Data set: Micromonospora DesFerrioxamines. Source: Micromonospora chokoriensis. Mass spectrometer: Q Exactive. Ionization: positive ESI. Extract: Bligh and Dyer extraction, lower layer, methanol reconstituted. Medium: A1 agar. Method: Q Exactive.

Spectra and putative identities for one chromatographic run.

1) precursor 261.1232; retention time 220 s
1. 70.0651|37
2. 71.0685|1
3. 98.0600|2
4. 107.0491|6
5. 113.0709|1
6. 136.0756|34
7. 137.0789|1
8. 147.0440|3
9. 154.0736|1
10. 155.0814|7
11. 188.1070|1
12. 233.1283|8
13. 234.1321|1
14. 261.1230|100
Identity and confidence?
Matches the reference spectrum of cyclo(tyrosyl-prolyl). Formula C14H16N2O3, ion [M+H]+, structure O=C1NC(Cc2ccc(O)cc2)C(=O)N2CCCC12.
Annotated peaks: 70.0651 C4H8N+ pyrrolinium (proline/pyrrolidine immonium) | 98.0600 C5H8NO+ | 107.0491 C7H7O+ hydroxybenzyl | 113.0709 C5H9N2O+ | 136.0756 C8H10NO+ tyrosine immonium | 147.0440 C9H7O2+ | 155.0814 C7H11N2O2+ (piece *C1NC(=O)C2CCCN2C1=O) | 188.1070 C12H14NO+ (C2H3NO2 lost) | 233.1283 C13H17N2O2+ (CO lost) | 261.1230 C14H17N2O3+ precursor

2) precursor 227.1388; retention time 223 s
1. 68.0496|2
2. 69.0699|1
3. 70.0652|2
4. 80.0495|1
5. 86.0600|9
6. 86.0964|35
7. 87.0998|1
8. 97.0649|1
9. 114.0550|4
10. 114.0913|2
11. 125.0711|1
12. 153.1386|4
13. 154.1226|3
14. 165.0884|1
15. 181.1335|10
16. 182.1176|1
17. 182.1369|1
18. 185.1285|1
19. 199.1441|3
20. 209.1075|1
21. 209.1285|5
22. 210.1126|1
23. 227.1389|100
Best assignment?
Ion C11H19N2O3+, likely [M+H]+ of C11H18N2O3; structure open.
Ranked candidates for C11H18N2O3 [M+H]+: CC(C)CC1NC(=O)C2C(O)CCN2C1=O, p=0.27 | cyclo(L-Leu-L-4-Hyp), CC(C)CC1NC(=O)C2CC(O)CN2C1=O, p=0.12 | cyclo(2-Hydroxy-Pro-Leu), CC(C)CC1NC(=O)C2(O)CCCN2C1=O, p=0.09 | CCC(C)C1NC(=O)C2C(O)CCN2C1=O, p=0.06 | CC(C)CC1N=C(O)C2CCC(O)N2C1=O, p=0.06 | not listed, p=0.40
Annotated peaks: 68.0496 C4H6N+ | 70.0652 C4H8N+ | 86.0600 C4H8NO+ | 86.0964 C5H12N+ | 114.0550 C5H8NO2+ | 114.0913 C6H12NO+ | 153.1386 C9H17N2+ (C2H2O3 lost) | 154.1226 C9H16NO+ (C2H3NO2 lost) | 181.1335 C10H17N2O+ (CH2O2 lost) | 199.1441 C10H19N2O2+ (CO lost) | 209.1285 C11H17N2O2+ (H2O lost) | 227.1389 C11H19N2O3+ precursor

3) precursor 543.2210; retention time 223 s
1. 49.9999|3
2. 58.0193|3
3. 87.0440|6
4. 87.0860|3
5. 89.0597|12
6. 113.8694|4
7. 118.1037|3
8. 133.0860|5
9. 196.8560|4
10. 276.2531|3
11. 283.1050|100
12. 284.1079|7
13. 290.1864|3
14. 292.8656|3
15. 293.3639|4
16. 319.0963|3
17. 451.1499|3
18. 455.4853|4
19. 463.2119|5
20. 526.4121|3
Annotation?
cyclo(tyrosyl-prolyl), O=C1NC(Cc2ccc(O)cc2)C(=O)N2CCCC12 or a close isomer (C14H16N2O3, [2M+Na]+). This ion alone may not settle the call.
Annotated peaks: 87.0440 C4H7O2+ | 283.1050 C14H16N2NaO3+

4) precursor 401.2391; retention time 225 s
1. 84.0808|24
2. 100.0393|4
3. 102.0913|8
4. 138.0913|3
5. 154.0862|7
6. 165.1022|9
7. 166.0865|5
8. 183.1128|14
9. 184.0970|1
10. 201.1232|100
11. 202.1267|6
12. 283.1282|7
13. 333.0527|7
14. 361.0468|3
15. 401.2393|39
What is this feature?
Level 3: C18H32N4O6 | [M+H]+ | Bisucaberin or isomer | O=C1CCC(=O)N(O)CCCCCNC(=O)CCC(=O)N(O)CCCCCN1.
Annotated peaks: 100.0393 C4H6NO2+ | 138.0913 C8H12NO+ | 154.0862 C8H12NO2+ | 165.1022 C9H13N2O+ | 166.0865 C9H12NO2+ | 183.1128 C9H15N2O2+ | 184.0970 C9H14NO3+ | 201.1232 C9H17N2O3+ | 283.1282 C13H19N2O5+ | 401.2393 C18H33N4O6+ precursor

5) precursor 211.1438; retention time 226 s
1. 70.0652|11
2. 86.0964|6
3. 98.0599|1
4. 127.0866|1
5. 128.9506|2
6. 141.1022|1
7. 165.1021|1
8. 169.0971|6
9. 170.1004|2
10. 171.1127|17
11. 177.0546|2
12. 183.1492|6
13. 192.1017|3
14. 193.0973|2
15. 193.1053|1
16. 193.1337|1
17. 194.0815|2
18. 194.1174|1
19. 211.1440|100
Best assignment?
Ion C11H19N2O2+, likely [M+H]+ of C11H18N2O2; structure open.
Ranked candidates for C11H18N2O2 [M+H]+: Cyclo(proline-leucine), CC(C)CC1NC(=O)C2CCCN2C1=O, p=0.19 | not listed, p=0.81
Annotated peaks: 70.0652 C4H8N+ | 86.0964 C5H12N+ | 98.0599 C5H8NO+ | 141.1022 C7H13N2O+ (C4H6O lost) | 165.1021 C9H13N2O+ (C2H6O lost) | 169.0971 C8H13N2O2+ (C3H6 lost) | 171.1127 C8H15N2O2+ (C3H4 lost) | 183.1492 C10H19N2O+ (CO lost) | 193.1337 C11H17N2O+ (H2O lost) | 211.1440 C11H19N2O2+ precursor

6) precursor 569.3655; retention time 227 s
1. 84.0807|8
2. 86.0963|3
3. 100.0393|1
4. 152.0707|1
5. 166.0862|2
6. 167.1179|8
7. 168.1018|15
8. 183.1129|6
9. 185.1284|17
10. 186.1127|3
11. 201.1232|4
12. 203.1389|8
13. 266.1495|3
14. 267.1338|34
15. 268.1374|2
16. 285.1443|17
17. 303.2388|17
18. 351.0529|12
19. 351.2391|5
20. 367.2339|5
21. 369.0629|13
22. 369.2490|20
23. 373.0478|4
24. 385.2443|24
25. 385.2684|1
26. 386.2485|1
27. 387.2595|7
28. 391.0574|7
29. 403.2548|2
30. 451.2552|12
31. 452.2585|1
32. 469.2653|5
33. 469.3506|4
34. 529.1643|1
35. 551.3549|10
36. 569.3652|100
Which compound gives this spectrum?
Ion C27H49N6O7+, likely [M+H]+ of C27H48N6O7; structure open.
Annotated peaks: 84.0807 C5H10N+ | 86.0963 C5H12N+ | 166.0862 C9H12NO2+ | 167.1179 C9H15N2O+ | 168.1018 C9H14NO2+ | 183.1129 C9H15N2O2+ | 185.1284 C9H17N2O2+ | 186.1127 C9H16NO3+ | 201.1232 C9H17N2O3+ | 203.1389 C9H19N2O3+ | 266.1495 C13H20N3O3+ | 267.1338 C13H19N2O4+ | 285.1443 C13H21N2O5+ | 303.2388 C14H31N4O3+ | 351.2391 C18H31N4O3+ | 367.2339 C18H31N4O4+ | 369.2490 C18H33N4O4+ | 385.2443 C18H33N4O5+ | 387.2595 C18H35N4O5+ | 403.2548 C18H35N4O6+ | 451.2552 C22H35N4O6+ | 469.2653 C22H37N4O7+ | 469.3506 C23H45N6O4+ | 551.3549 C27H47N6O6+ (H2O lost) | 569.3652 C27H49N6O7+ precursor

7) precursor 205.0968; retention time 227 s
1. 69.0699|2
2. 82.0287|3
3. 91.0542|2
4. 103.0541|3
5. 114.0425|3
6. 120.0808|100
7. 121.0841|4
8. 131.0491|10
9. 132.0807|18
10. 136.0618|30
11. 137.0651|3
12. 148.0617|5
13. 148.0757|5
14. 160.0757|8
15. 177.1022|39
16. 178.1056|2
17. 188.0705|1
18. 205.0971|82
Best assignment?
Composition C11H13N2O2+; not identified further.
Annotated peaks: 120.0808 C8H10N+ (C3H3NO2 lost) | 131.0491 C9H7O+ (C2H6N2O lost) | 132.0807 C9H10N+ (C2H3NO2 lost) | 148.0757 C9H10NO+ (C2H3NO lost) | 160.0757 C10H10NO+ (CH3NO lost) | 177.1022 C10H13N2O+ (CO lost) | 205.0971 C11H13N2O2+ precursor

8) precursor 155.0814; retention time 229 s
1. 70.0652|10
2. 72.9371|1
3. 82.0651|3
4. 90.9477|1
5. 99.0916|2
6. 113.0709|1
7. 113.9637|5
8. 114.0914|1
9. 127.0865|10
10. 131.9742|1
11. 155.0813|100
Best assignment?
Composition C7H11N2O2+; not identified further. Possibly formed in the source.
Annotated peaks: 70.0652 C4H8N+ (C3H3NO2 lost) | 82.0651 C5H8N+ (C2H3NO2 lost) | 99.0916 C5H11N2+ (C2O2 lost) | 113.0709 C5H9N2O+ (C2H2O lost) | 127.0865 C6H11N2O+ (CO lost) | 155.0813 C7H11N2O2+ precursor

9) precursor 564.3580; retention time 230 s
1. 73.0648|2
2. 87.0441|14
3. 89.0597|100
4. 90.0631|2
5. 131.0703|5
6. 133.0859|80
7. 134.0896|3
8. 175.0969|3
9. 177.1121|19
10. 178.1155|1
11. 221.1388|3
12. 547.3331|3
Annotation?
dodecaethylene glycol, C24H50O13, [M+NH4]+, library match (level 2). SMILES OCCOCCOCCOCCOCCOCCOCCOCCOCCOCCOCCOCCO.
Annotated peaks: 73.0648 C4H9O+ | 87.0441 C4H7O2+ | 89.0597 C4H9O2+ (piece *CCOCCO) | 131.0703 C6H11O3+ | 133.0859 C6H13O3+ (piece *CCOCCOCCO) | 175.0969 C8H15O4+ | 177.1121 C8H17O4+ (piece *CCOCCOCCOCCO) | 221.1388 C10H21O5+ (piece *CCOCCOCCOCCOCCO) | 547.3331 C24H51O13+ (NH3 lost)

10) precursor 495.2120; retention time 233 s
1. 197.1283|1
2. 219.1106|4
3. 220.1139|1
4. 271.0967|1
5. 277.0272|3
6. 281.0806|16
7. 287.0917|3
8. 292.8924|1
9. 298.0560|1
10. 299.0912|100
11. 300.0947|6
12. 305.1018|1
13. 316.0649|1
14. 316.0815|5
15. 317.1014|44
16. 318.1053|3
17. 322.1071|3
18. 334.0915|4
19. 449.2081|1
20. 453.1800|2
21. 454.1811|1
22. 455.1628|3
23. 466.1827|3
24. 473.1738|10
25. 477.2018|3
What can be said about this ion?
Composition C27H31N2O7+; not identified further.
Annotated peaks: 281.0806 C17H13O4+ | 299.0912 C17H15O5+ | 316.0815 C16H14NO6+ | 317.1014 C17H17O6+ | 334.0915 C16H16NO7+

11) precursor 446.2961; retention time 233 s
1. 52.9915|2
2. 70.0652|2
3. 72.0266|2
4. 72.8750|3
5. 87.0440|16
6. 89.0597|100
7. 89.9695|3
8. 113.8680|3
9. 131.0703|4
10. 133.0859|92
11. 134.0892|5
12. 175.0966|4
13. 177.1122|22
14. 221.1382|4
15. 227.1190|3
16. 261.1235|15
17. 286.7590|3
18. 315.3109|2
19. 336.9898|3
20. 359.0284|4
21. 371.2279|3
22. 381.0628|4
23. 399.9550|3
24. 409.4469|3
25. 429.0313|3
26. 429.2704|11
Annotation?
Ion C19H44NO10+, likely [M+NH4]+ of C19H40O10; structure open.
Ranked candidates for C19H40O10 [M+NH4]+: CC(O)COCCOCCOCCOCCOCCOCCOCCOCCO, p=0.27 | CC(CO)OCCOCCOCCOCCOCCOCCOCCOCCO (in silico), p=0.09 | nonaethylene glycol monomethyl ether, COCCOCCOCCOCCOCCOCCOCCOCCOCCO, p=0.07 | OCCCOCCOCCOCCOCCOCCOCCOCCOCCO (in silico), p=0.04 | not listed, p=0.53
Annotated peaks: 87.0440 C4H7O2+ | 89.0597 C4H9O2+ | 131.0703 C6H11O3+ | 133.0859 C6H13O3+ | 177.1122 C8H17O4+ | 221.1382 C10H21O5+ | 429.2704 C19H41O10+ (NH3 lost)

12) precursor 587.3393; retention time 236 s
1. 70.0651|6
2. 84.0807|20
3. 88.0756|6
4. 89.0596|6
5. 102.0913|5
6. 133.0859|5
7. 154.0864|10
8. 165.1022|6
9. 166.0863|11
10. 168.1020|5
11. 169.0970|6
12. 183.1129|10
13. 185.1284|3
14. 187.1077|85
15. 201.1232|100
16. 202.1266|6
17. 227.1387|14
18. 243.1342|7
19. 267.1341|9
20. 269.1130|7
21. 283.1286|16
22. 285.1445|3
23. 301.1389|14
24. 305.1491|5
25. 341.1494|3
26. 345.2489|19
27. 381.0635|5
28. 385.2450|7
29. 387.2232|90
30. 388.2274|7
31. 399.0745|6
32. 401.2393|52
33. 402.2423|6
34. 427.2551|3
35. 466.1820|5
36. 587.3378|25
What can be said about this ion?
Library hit: desmethylenylnocardamine; C26H46N6O9; [M+H]+; O=C1CCC(=O)N(O)CCCCCNC(=O)CCC(=O)N(O)CCCCNC(=O)CCC(=O)N(O)CCCCCN1.
Annotated peaks: 70.0651 C4H8N+ | 84.0807 C5H10N+ | 88.0756 C4H10NO+ | 102.0913 C5H12NO+ | 154.0864 C8H12NO2+ | 165.1022 C9H13N2O+ | 166.0863 C9H12NO2+ | 168.1020 C9H14NO2+ | 169.0970 C8H13N2O2+ | 183.1129 C9H15N2O2+ | 187.1077 C8H15N2O3+ | 201.1232 C9H17N2O3+ | 269.1130 C12H17N2O5+ | 283.1286 C13H19N2O5+ | 301.1389 C13H21N2O6+ | 387.2232 C17H31N4O6+ | 401.2393 C18H33N4O6+ | 587.3378 C26H47N6O9+ precursor
